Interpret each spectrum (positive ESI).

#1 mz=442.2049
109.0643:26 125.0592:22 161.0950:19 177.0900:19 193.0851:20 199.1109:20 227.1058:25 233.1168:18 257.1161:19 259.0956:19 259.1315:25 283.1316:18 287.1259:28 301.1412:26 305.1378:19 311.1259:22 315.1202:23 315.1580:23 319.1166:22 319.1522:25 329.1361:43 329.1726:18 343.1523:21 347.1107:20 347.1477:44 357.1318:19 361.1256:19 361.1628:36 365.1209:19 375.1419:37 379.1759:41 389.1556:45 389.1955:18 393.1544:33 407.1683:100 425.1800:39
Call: Likely formula C21H28O9 ([M+NH4]+, ion C21H32NO9+). It comes off at 6.4 min.
Peak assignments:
- 425.1800 = C21H29O9+
- 407.1683 = C21H27O8+
- 375.1419 = C20H23O7+
- 365.1209 = C18H21O8+
- 361.1628 = C20H25O6+
- 361.1256 = C19H21O7+
- 357.1318 = C20H21O6+
- 347.1477 = C19H23O6+
- 347.1107 = C18H19O7+
- 343.1523 = C20H23O5+
- 329.1726 = C20H25O4+
- 329.1361 = C19H21O5+
- 319.1522 = C18H23O5+
- 315.1580 = C19H23O4+
- 311.1259 = C19H19O4+
- 305.1378 = C17H21O5+
- 301.1412 = C18H21O4+
- 283.1316 = C18H19O3+
- 259.1315 = C16H19O3+
- 233.1168 = C14H17O3+
- 227.1058 = C15H15O2+
- 199.1109 = C14H15O+
- 193.0851 = C11H13O3+
- 177.0900 = C11H13O2+
- 161.0950 = C11H13O+
- 125.0592 = C7H9O2+
- 109.0643 = C7H9O+

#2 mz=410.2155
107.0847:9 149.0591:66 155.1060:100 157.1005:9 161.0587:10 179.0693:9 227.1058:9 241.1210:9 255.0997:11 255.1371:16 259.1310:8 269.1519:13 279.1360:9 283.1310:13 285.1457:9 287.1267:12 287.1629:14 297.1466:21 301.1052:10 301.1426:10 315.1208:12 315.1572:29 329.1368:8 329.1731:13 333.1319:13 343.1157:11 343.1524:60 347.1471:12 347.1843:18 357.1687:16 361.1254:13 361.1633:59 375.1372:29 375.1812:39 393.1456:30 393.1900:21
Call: Likely formula C21H28O7 ([M+NH4]+, ion C21H32NO7+). It comes off at 6.8 min.
Peak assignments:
- 393.1900 = C21H29O7+
- 361.1633 = C20H25O6+
- 357.1687 = C21H25O5+
- 347.1843 = C20H27O5+
- 347.1471 = C19H23O6+
- 343.1524 = C20H23O5+
- 333.1319 = C18H21O6+
- 329.1731 = C20H25O4+
- 329.1368 = C19H21O5+
- 315.1572 = C19H23O4+
- 315.1208 = C18H19O5+
- 301.1426 = C18H21O4+
- 297.1466 = C19H21O3+
- 287.1629 = C18H23O3+
- 283.1310 = C18H19O3+
- 279.1360 = C19H19O2+
- 269.1519 = C18H21O2+
- 259.1310 = C16H19O3+
- 179.0693 = C10H11O3+
- 161.0587 = C10H9O2+
- 157.1005 = C12H13+
- 155.1060 = C9H15O2+
- 149.0591 = C9H9O2+
- 107.0847 = C8H11+

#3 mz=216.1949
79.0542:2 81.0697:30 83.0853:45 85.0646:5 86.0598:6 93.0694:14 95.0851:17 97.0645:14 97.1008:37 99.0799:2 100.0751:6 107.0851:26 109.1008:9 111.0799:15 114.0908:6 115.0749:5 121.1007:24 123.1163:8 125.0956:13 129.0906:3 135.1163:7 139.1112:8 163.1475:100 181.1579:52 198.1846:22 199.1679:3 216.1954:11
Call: The ion is C12H26NO2+. It comes off at 6.8 min.
Peak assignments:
- 216.1954 = C12H26NO2+ (precursor)
- 198.1846 = C12H24NO+
- 181.1579 = C12H21O+
- 163.1475 = C12H19+
- 139.1112 = C9H15O+
- 135.1163 = C10H15+
- 123.1163 = C9H15+
- 121.1007 = C9H13+
- 115.0749 = C6H11O2+
- 114.0908 = C6H12NO+
- 111.0799 = C7H11O+
- 109.1008 = C8H13+
- 107.0851 = C8H11+
- 100.0751 = C5H10NO+
- 97.1008 = C7H13+
- 97.0645 = C6H9O+
- 95.0851 = C7H11+
- 93.0694 = C7H9+
- 86.0598 = C4H8NO+
- 85.0646 = C5H9O+
- 83.0853 = C6H11+
- 81.0697 = C6H9+

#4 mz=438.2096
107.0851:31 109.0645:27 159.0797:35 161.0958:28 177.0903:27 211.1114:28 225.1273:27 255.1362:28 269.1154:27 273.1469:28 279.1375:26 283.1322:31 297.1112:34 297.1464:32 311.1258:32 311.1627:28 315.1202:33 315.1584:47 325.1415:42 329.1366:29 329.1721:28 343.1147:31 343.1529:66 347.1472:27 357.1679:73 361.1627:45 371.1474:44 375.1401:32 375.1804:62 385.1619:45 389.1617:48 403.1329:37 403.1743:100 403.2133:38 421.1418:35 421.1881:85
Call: Likely formula C22H28O8 ([M+NH4]+, ion C22H32NO8+). It comes off at 6.7 min.
Peak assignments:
- 403.1743 = C22H27O7+
- 385.1619 = C22H25O6+
- 371.1474 = C21H23O6+
- 361.1627 = C20H25O6+
- 357.1679 = C21H25O5+
- 347.1472 = C19H23O6+
- 343.1529 = C20H23O5+
- 329.1366 = C19H21O5+
- 325.1415 = C20H21O4+
- 315.1584 = C19H23O4+
- 311.1627 = C20H23O3+
- 311.1258 = C19H19O4+
- 297.1464 = C19H21O3+
- 279.1375 = C19H19O2+
- 273.1469 = C17H21O3+
- 255.1362 = C17H19O2+
- 225.1273 = C16H17O+
- 211.1114 = C15H15O+
- 177.0903 = C11H13O2+
- 161.0958 = C11H13O+
- 159.0797 = C11H11O+
- 109.0645 = C7H9O+
- 107.0851 = C8H11+

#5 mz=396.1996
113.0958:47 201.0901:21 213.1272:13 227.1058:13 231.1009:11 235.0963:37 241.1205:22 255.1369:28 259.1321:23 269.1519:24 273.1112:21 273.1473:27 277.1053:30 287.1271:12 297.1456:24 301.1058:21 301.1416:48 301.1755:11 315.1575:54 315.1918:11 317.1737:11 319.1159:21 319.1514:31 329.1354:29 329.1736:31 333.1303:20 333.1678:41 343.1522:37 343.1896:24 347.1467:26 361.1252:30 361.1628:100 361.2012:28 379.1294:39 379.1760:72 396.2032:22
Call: Likely formula C20H26O7 ([M+NH4]+, ion C20H30NO7+). It comes off at 6.8 min.
Peak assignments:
- 396.2032 = C20H30NO7+ (precursor)
- 361.1628 = C20H25O6+
- 347.1467 = C19H23O6+
- 343.1522 = C20H23O5+
- 333.1678 = C19H25O5+
- 319.1159 = C17H19O6+
- 317.1737 = C19H25O4+
- 315.1575 = C19H23O4+
- 301.1416 = C18H21O4+
- 301.1058 = C17H17O5+
- 287.1271 = C17H19O4+
- 277.1053 = C15H17O5+
- 273.1473 = C17H21O3+
- 269.1519 = C18H21O2+
- 259.1321 = C16H19O3+
- 255.1369 = C17H19O2+
- 235.0963 = C13H15O4+
- 231.1009 = C14H15O3+
- 213.1272 = C15H17O+
- 201.0901 = C13H13O2+
- 113.0958 = C7H13O+

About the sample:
Source given for the study: environmental samples
Acquired on: Q Exactive
Material: soil dissolved organic matter
Method: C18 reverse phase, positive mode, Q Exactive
Setting: Amazon rain-forest soil
Extract: solid phase extraction (PPL), methanol
Project: Soil DOM
Keywords: DOM, Dissolved Organic Matter, Environmnetal Metabolomics, Soil
